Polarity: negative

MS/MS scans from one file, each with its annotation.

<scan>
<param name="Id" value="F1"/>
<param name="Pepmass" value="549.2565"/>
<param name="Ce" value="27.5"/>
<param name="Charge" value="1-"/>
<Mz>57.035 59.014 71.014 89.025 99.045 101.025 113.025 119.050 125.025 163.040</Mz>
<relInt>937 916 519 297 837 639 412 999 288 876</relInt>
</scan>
Likely formula C25H42O13 ([M-H]-, ion C25H41O13-). (p = 0.96).
Fragment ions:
163.040: C9H7O3-
125.025: C6H5O3-
119.050: C8H7O-
113.025: C5H5O3-
101.025: C4H5O3-
99.045: C5H7O2-
89.025: C3H5O3-
71.014: C3H3O2-
59.014: C2H3O2-
57.035: C3H5O-

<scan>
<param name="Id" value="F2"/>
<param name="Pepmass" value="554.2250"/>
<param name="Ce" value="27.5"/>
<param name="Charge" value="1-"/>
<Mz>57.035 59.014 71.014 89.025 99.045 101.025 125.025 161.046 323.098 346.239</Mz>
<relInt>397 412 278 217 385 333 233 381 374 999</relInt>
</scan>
The ion is C26H36NO12-. (p = 0.95).
Fragment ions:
346.239: C21H32NO3-
323.098: C12H19O10-
161.046: C6H9O5-
125.025: C6H5O3-
101.025: C4H5O3-
99.045: C5H7O2-
89.025: C3H5O3-
71.014: C3H3O2-
59.014: C2H3O2-
57.035: C3H5O-

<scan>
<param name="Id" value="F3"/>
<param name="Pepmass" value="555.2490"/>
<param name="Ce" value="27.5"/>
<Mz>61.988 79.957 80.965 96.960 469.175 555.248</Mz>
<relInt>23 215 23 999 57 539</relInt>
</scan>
No confident match or formula.

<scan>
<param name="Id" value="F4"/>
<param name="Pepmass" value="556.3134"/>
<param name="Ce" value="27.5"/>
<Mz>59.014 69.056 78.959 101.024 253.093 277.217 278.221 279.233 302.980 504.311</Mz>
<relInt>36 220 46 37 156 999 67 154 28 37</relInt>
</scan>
No confident match or formula.

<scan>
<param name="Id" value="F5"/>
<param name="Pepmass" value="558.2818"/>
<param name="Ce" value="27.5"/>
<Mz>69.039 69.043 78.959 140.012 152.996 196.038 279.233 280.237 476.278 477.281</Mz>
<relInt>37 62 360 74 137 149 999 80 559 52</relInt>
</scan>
Unassigned.

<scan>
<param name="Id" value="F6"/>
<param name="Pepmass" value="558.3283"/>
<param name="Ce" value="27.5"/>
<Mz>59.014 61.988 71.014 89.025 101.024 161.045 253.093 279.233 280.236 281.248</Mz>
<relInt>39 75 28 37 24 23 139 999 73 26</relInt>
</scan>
Unassigned.

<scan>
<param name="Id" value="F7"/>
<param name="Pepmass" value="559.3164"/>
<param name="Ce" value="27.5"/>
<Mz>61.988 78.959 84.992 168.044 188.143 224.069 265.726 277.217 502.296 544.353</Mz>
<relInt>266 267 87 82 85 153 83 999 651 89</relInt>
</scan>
No annotation.

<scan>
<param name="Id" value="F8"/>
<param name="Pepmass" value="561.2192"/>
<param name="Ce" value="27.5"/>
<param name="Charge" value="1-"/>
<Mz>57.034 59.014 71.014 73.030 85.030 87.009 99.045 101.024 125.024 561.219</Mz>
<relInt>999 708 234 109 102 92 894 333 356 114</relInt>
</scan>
Likely formula C25H38O14 ([M-H]-, ion C25H37O14-). (p = 0.96).
Fragment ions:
561.219: precursor
125.024: C6H5O3-
101.024: C4H5O3-
99.045: C5H7O2-
87.009: C3H3O3-
85.030: C4H5O2-
73.030: C3H5O2-
71.014: C3H3O2-
59.014: C2H3O2-
57.034: C3H5O-

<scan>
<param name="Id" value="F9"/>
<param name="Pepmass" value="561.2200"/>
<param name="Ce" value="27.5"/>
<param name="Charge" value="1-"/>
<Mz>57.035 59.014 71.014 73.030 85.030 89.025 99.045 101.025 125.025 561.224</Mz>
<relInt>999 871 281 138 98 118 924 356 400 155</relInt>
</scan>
Likely formula C25H38O14 ([M-H]-, ion C25H37O14-). (p = 0.96).
Fragment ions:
561.224: precursor
125.025: C6H5O3-
101.025: C4H5O3-
99.045: C5H7O2-
89.025: C3H5O3-
85.030: C4H5O2-
73.030: C3H5O2-
71.014: C3H3O2-
59.014: C2H3O2-
57.035: C3H5O-

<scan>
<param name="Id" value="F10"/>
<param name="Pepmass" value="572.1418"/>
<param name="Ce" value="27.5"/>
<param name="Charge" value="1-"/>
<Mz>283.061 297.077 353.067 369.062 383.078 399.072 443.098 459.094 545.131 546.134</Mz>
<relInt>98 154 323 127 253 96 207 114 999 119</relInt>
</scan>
Likely formula C27H27NO13 ([M-H]-, ion C27H26NO13-). (p = 0.99).
Fragment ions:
545.131: C26H25O13- (loss of HCN)
459.094: C22H19O11-
443.098: C22H19O10-
399.072: C20H15O9-
383.078: C20H15O8-
369.062: C19H13O8-
353.067: C19H13O7-
297.077: C17H13O5-
283.061: C16H11O5-

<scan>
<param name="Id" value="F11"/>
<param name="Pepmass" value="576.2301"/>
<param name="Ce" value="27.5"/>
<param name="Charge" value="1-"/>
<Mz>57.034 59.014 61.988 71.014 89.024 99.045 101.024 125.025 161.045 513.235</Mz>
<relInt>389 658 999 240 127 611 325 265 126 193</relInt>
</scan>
Tentative composition C25H38NO14-. (p = 0.51).
Fragment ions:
161.045: C6H9O5-
125.025: C6H5O3-
101.024: C4H5O3-
99.045: C5H7O2-
89.024: C3H5O3-
71.014: C3H3O2-
59.014: C2H3O2-
57.034: C3H5O-

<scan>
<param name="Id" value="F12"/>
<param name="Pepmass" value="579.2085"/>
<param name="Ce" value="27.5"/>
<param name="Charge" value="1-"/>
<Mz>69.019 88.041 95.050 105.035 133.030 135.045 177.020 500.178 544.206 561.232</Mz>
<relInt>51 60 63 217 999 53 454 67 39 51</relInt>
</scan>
The ion is C28H35O13-. (p = 0.94).
Fragment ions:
177.020: C9H5O4-
135.045: C8H7O2-
133.030: C8H5O2-
105.035: C7H5O-
95.050: C6H7O-

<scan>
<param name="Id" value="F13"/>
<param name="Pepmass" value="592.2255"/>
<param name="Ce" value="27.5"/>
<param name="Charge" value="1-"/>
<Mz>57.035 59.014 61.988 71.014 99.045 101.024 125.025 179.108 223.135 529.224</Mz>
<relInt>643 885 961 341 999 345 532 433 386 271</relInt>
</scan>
The ion is C25H38NO15-. (p = 0.96).
Fragment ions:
223.135: C13H19O3-
179.108: C11H15O2-
125.025: C6H5O3-
101.024: C4H5O3-
99.045: C5H7O2-
71.014: C3H3O2-
59.014: C2H3O2-
57.035: C3H5O-

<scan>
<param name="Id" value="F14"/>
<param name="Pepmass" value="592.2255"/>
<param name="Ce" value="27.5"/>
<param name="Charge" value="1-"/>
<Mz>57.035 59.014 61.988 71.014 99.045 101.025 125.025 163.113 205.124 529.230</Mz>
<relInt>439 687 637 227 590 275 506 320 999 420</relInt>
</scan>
The ion is C25H38NO15-. (p = 0.96).
Fragment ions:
205.124: C13H17O2-
163.113: C11H15O-
125.025: C6H5O3-
101.025: C4H5O3-
99.045: C5H7O2-
71.014: C3H3O2-
59.014: C2H3O2-
57.035: C3H5O-

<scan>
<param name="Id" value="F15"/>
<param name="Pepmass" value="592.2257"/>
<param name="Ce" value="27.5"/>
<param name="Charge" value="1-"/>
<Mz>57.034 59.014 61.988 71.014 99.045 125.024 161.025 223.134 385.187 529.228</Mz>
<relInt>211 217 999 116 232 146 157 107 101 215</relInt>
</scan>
The ion is C25H38NO15-. (p = 0.96).
Fragment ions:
385.187: C19H29O8-
223.134: C13H19O3-
161.025: C9H5O3-
125.024: C6H5O3-
99.045: C5H7O2-
71.014: C3H3O2-
59.014: C2H3O2-
57.034: C3H5O-

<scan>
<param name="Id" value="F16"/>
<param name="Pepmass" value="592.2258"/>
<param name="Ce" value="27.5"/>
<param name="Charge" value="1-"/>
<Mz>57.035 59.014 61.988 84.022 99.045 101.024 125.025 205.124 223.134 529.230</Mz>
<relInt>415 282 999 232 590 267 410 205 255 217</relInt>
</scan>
The ion is C25H38NO15-. (p = 0.96).
Fragment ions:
223.134: C13H19O3-
205.124: C13H17O2-
125.025: C6H5O3-
101.024: C4H5O3-
99.045: C5H7O2-
59.014: C2H3O2-
57.035: C3H5O-

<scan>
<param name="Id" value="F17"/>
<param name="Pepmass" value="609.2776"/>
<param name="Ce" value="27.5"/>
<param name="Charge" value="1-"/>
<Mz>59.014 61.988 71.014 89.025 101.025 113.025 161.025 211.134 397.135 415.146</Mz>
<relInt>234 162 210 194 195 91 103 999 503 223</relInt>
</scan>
The ion is C27H45O15-. (p = 0.98).
Fragment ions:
415.146: C15H27O13-
397.135: C15H25O12-
211.134: C12H19O3-
161.025: C9H5O3-
113.025: C5H5O3-
101.025: C4H5O3-
89.025: C3H5O3-
71.014: C3H3O2-
59.014: C2H3O2-

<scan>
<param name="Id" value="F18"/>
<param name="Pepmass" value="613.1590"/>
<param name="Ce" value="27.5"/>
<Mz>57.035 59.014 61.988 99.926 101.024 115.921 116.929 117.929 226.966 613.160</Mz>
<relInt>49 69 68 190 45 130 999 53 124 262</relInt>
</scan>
Unassigned.

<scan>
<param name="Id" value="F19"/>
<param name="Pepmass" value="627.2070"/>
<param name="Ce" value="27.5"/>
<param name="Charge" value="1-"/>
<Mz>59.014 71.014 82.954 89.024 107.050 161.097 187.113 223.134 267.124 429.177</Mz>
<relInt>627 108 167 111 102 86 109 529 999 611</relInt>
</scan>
Likely formula C26H40O15 ([M+Cl]-, ion C26H40ClO15-). (p = 0.97).
Fragment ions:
429.177: C20H29O10-
267.124: C14H19O5-
223.134: C13H19O3-
187.113: C13H15O-
161.097: C11H13O-
107.050: C7H7O-
89.024: C3H5O3-
82.954: ClO3-
71.014: C3H3O2-
59.014: C2H3O2-

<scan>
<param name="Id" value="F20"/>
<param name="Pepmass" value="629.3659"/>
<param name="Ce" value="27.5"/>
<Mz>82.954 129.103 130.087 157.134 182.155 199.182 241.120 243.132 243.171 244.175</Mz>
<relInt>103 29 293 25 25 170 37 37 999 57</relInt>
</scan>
No annotation.
